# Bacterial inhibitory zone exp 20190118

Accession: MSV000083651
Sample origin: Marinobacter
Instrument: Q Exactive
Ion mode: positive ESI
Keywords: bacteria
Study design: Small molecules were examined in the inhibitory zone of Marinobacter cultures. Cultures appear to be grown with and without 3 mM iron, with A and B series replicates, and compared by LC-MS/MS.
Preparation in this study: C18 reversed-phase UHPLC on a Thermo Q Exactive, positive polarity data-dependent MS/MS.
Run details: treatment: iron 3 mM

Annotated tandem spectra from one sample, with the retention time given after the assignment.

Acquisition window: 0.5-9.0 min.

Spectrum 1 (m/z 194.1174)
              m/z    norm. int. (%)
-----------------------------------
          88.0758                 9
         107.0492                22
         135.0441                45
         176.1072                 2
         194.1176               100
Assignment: Likely formula C11H15NO2 ([M+H]+, ion C11H16NO2+). Eluted at 33 s.

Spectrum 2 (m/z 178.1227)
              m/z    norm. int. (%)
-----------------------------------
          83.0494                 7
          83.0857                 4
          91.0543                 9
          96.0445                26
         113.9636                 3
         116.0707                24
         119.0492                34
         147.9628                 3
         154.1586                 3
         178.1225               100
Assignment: Main product ions: 119.0492 C8H7O+, 96.0445 C5H6NO+, 91.0543 C7H7+, 83.0857 C6H11+, 83.0494 C5H7O+. The ion is C11H16NO+. Eluted at 83 s.

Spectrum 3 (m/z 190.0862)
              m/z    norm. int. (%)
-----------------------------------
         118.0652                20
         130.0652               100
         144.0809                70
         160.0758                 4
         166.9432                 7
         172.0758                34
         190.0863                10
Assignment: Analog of Indolelactic acid (O=C(O)C(O)Cc1c[nH]c2ccccc12); mass difference -15.9949, -O. So [M+H]+ of C11H11NO2. The link is tentative. Eluted at 56 s.

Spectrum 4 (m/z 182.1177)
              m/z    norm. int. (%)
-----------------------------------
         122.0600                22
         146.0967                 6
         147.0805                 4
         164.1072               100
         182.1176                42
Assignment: Fragments: 164.1072 C10H14NO+, 147.0805 C10H11O+, 146.0967 C10H12N+, 122.0600 C7H8NO+. Likely formula C10H15NO2 ([M+H]+, ion C10H16NO2+). Eluted at 78 s.

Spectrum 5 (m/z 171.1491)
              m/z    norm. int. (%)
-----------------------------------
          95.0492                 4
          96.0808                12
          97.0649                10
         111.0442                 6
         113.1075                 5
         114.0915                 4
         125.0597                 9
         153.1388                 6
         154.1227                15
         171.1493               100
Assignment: Main product ions: 154.1227 C9H16NO+, 153.1388 C9H17N2+, 114.0915 C6H12NO+, 113.1075 C6H13N2+, 97.0649 C6H9O+, 96.0808 C6H10N+. Likely formula C9H18N2O ([M+H]+, ion C9H19N2O+). Eluted at 37 s.
